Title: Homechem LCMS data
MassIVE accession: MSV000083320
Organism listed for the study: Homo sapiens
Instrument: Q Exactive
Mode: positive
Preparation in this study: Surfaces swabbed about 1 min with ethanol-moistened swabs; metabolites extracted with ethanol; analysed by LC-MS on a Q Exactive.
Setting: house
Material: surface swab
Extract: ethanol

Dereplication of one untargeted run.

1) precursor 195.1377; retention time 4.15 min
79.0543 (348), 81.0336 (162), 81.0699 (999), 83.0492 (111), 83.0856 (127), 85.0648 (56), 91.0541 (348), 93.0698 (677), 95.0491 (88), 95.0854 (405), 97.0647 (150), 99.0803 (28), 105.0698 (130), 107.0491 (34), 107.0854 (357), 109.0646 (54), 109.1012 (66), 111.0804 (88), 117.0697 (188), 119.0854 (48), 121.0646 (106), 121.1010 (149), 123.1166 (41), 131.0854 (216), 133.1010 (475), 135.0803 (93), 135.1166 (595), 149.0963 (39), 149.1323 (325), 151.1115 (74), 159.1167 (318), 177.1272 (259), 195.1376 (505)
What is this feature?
Ion formula C12H19O2+; adduct and structure open.

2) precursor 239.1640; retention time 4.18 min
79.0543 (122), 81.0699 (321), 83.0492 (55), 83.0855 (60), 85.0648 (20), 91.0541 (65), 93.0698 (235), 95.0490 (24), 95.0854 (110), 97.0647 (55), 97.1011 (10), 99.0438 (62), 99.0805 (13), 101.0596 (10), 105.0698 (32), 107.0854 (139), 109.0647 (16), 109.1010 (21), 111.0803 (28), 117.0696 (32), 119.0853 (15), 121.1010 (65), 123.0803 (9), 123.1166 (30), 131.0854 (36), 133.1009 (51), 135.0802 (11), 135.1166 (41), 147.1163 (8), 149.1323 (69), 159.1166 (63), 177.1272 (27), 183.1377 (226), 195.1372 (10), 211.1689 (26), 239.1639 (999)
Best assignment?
Ion formula C14H23O3+; adduct and structure open.

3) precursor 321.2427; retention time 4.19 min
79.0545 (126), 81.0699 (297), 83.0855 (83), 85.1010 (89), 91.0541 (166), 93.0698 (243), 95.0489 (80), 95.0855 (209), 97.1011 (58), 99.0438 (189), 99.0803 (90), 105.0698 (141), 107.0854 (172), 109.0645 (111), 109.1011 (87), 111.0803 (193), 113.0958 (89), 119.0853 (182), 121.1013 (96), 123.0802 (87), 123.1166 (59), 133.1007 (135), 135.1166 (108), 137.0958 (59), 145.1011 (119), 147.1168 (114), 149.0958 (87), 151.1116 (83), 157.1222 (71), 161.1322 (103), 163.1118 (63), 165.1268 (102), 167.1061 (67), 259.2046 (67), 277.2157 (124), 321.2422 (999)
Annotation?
Ion formula C20H33O3+; adduct and structure open.

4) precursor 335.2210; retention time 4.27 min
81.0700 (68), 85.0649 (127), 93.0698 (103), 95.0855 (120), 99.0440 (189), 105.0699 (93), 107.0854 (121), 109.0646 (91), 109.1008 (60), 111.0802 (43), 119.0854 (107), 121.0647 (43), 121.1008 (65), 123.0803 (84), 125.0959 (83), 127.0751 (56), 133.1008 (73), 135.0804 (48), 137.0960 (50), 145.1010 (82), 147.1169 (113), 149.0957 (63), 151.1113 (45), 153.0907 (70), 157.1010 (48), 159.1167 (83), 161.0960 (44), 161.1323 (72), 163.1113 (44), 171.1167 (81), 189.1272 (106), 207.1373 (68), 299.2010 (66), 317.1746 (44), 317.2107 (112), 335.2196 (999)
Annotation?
Ion formula C20H31O4+; adduct and structure open.

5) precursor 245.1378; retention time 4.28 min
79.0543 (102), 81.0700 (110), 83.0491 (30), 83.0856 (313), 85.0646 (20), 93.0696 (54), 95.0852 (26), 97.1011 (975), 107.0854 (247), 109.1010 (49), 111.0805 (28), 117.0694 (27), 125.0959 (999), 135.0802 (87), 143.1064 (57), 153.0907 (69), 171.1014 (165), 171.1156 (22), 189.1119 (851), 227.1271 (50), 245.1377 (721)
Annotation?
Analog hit: Diethyl 2-methyl-3-oxosuccinate | CCOC(=O)C(=O)C(C)C(=O)OCC | [M+H]+ | delta +42.0470 | +C3H6. So [M+H]+ of C12H20O5. The formula is firmer than the structure.

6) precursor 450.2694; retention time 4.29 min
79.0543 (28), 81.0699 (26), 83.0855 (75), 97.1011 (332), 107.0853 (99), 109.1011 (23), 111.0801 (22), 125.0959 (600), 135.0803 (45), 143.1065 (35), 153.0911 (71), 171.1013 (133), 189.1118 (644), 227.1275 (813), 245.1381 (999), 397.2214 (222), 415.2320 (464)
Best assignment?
Ion formula probably C21H40NO9+.

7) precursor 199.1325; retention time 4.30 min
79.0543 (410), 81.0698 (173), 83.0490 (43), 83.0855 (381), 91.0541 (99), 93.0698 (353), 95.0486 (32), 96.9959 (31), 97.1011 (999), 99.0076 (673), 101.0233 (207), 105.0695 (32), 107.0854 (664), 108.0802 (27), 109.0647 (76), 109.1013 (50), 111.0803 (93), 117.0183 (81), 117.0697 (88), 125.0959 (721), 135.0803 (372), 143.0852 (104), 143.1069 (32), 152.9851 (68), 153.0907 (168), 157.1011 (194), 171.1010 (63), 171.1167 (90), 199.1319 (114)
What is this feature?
Ion formula C11H19O3+; adduct and structure open.
Ranked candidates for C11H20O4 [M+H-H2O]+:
azelaic acid monoethyl ester, CCOC(=O)CCCCCCCC(=O)O: 0.07
not listed: 0.93

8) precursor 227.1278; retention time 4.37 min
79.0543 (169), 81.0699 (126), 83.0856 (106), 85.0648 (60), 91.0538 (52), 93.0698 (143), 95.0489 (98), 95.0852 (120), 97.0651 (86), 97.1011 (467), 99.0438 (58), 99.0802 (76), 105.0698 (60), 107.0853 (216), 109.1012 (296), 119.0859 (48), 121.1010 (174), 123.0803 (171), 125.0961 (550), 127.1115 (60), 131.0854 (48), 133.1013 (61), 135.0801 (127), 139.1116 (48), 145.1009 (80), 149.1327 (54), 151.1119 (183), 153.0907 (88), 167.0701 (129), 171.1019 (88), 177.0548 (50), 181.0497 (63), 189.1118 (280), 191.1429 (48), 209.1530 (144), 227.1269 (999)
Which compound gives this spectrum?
Ion formula C12H19O4+; adduct and structure open. Possibly formed in the source.

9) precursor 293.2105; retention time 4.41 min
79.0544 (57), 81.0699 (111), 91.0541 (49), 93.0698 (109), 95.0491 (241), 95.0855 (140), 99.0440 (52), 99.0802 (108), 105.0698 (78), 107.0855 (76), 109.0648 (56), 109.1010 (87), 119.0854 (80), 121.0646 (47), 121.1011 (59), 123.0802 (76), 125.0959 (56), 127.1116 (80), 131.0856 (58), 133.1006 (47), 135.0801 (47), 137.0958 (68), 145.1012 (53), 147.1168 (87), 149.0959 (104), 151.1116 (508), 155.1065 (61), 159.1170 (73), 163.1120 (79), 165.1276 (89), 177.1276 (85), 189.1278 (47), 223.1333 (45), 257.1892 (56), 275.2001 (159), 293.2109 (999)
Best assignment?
Ion formula C18H29O3+; adduct and structure open.

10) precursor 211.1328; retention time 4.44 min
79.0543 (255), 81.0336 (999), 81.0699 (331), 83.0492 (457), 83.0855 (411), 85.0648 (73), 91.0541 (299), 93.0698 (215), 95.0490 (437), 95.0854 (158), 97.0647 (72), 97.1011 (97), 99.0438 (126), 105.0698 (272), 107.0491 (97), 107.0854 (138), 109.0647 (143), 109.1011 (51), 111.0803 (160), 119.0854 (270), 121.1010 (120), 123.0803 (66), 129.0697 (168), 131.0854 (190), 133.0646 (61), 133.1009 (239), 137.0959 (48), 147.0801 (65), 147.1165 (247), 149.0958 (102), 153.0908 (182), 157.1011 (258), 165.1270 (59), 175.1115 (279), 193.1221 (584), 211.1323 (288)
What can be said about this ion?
Level 3: related to the [M+H-H2O]+ ion of Brassylic acid, O=C(O)CCCCCCCCCCCC(=O)O, with -CH4 (-16.0313 Da). Ion formula C12H19O3+. Treat the relationship as a lead only.

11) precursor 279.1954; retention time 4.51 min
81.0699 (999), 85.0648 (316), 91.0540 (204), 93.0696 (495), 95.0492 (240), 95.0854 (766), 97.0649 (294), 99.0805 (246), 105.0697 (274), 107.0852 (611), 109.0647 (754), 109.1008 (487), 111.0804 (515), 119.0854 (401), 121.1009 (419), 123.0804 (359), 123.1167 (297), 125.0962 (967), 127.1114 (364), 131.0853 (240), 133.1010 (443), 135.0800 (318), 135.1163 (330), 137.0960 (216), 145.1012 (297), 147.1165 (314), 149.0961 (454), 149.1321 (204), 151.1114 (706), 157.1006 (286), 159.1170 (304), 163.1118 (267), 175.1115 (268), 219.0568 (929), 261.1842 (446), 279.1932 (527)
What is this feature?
Ion formula C17H27O3+; adduct and structure open.

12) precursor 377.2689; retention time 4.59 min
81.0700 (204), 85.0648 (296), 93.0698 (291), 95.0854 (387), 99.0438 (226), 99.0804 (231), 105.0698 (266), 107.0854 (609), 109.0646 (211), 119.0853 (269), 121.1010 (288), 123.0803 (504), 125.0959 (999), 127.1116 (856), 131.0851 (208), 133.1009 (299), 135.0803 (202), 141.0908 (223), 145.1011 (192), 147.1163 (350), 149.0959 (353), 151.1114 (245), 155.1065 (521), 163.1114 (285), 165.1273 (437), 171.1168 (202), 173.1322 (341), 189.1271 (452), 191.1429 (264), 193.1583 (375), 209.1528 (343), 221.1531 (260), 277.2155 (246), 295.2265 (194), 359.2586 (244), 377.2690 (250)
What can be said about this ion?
The ion is best explained as C23H37O4+.
